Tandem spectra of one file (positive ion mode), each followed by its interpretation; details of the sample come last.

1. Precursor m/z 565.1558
325.070;32, 379.081;59, 391.081;58, 409.092;100, 427.103;100 C22H19O9+, 433.092;17 C24H17O8+, 481.112;30 C25H21O10+ loss of CH8O4, 499.123;20 C25H23O11+ loss of CH6O3, 511.124;56 C26H23O11+ loss of 3 H2O, 529.135;25 C26H25O12+ loss of 2 H2O
Which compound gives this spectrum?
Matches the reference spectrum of Isoschaftoside. Formula C26H28O14, ion [M+H]+, structure O=c1cc(-c2ccc(O)cc2)oc2c(C3OC(CO)C(O)C(O)C3O)c(O)c(C3OCC(O)C(O)C3O)c(O)c12. Alternative with the same formula: Schaftoside (O=c1cc(-c2ccc(O)cc2)oc2c(C3OCC(O)C(O)C3O)c(O)c(C3OC(CO)C(O)C(O)C3O)c(O)c12). Belongs to Phenylpropanoids and polyketides > Flavonoids. It comes off at 4.0 min.

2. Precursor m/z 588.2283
137.060;11 C8H9O2+, 153.018;100 C7H5O4+, 165.091;12 C10H13O2+, 171.029;22 C7H7O5+, 183.102;12 C10H15O3+, 207.102;17 C12H15O3+, 227.055;10 C10H11O6+, 257.138;25 C13H21O5+, 297.060;16 C13H13O8+, 315.071;38 C13H15O9+
Annotation?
C26H38NO14+; most likely C26H34O14 as [M+NH4]+. No structure assigned. Class: Benzene and substituted derivatives. It comes off at 4.1 min.
Possible structures for C26H34O14 [M+NH4]+ (probability): COc1cc(CCCO)ccc1OC(CO)COC1OC(COC(=O)c2cc(O)c(O)c(O)c2)C(O)C(O)C1O (in silico): 0.15; other: 0.85

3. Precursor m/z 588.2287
133.065;9 C9H9O+, 137.060;11 C8H9O2+, 153.018;100 C7H5O4+, 165.091;12 C10H13O2+, 171.029;22 C7H7O5+, 183.102;12 C10H15O3+, 227.055;8 C10H11O6+, 257.138;23 C13H21O5+, 297.060;14 C13H13O8+, 315.071;37 C13H15O9+
Identity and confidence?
C26H38NO14+; most likely C26H34O14 as [M+NH4]+. No structure assigned. Class: Benzene and substituted derivatives. It comes off at 4.0 min.
Possible structures for C26H34O14 [M+NH4]+ (probability): COc1cc(CCCO)ccc1OC(CO)COC1OC(COC(=O)c2cc(O)c(O)c(O)c2)C(O)C(O)C1O (in silico): 0.15; other: 0.85

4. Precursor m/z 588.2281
133.065;11 C9H9O+, 153.018;100 C7H5O4+, 165.091;14 C10H13O2+, 171.029;26 C7H7O5+, 183.102;16 C10H15O3+, 189.091;12 C12H13O2+, 207.102;29 C12H15O3+, 257.139;29 C13H21O5+, 297.060;20 C13H13O8+, 315.071;44 C13H15O9+
What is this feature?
C26H38NO14+; most likely C26H34O14 as [M+NH4]+. No structure assigned. It comes off at 4.1 min.
Possible structures for C26H34O14 [M+NH4]+ (probability): COc1cc(CCCO)ccc1OC(CO)COC1OC(COC(=O)c2cc(O)c(O)c(O)c2)C(O)C(O)C1O (in silico): 0.15; other: 0.85

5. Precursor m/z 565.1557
325.071;37 C18H13O6+, 349.070;28, 379.081;74, 391.081;61, 409.091;100, 427.103;99 C22H19O9+, 481.114;38 C25H21O10+ loss of CH8O4, 499.122;25, 511.123;57 C26H23O11+ loss of 3 H2O, 529.132;22
What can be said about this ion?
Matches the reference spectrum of Isoschaftoside. Formula C26H28O14, ion [M+H]+, structure C1(O)C(O)COC(c2c(O)c(C3OC(CO)C(O)C(O)C3O)c3oc(-c4ccc(O)cc4)cc(=O)c3c2O)C1O. Could also be Schaftoside (O=c1cc(-c2ccc(O)cc2)oc2c(C3OCC(O)C(O)C3O)c(O)c(C3OC(CO)C(O)C(O)C3O)c(O)c12). Compound class: Phenylpropanoids and polyketides / Flavonoids. It comes off at 4.1 min.

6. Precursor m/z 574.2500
131.049;18 C9H7O+, 163.075;46 C10H11O2+, 167.070;100 C9H11O3+, 179.071;3, 193.086;9 C11H13O3+, 197.081;6 C10H13O4+, 211.097;31 C11H15O4+, 395.169;6
What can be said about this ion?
C26H40NO13+; most likely C26H36O13 as [M+NH4]+. No structure assigned. It comes off at 4.1 min.

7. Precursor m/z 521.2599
85.029;6 C4H5O2+, 115.039;7 C5H7O3+, 133.049;9 C5H9O4+, 151.112;10 C10H15O+, 167.143;10 C11H19O+, 169.122;46 C10H17O2+, 191.143;6 C13H19O+, 209.154;100 C13H21O2+, 227.164;34 C13H23O3+, 251.164;15 C15H23O3+
What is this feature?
Composition C24H41O12+; not identified further. It comes off at 4.0 min.

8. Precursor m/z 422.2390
85.029;10 C4H5O2+, 99.044;17 C5H7O2+, 121.101;17 C9H13+, 137.096;9 C9H13O+, 149.096;66 C10H13O+, 161.132;9 C12H17+, 167.107;100 C10H15O2+, 207.138;19 C13H19O2+, 225.148;68 C13H21O3+, 243.159;19 C13H23O4+
What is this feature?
C19H36NO9+; most likely C19H32O9 as [M+NH4]+. No structure assigned. It comes off at 4.1 min.

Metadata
Sample origin: Neolitsea sericea
Acquired on: Orbitrap Fusion
Material: leaf
Setting: botanical garden, adult live plants
Data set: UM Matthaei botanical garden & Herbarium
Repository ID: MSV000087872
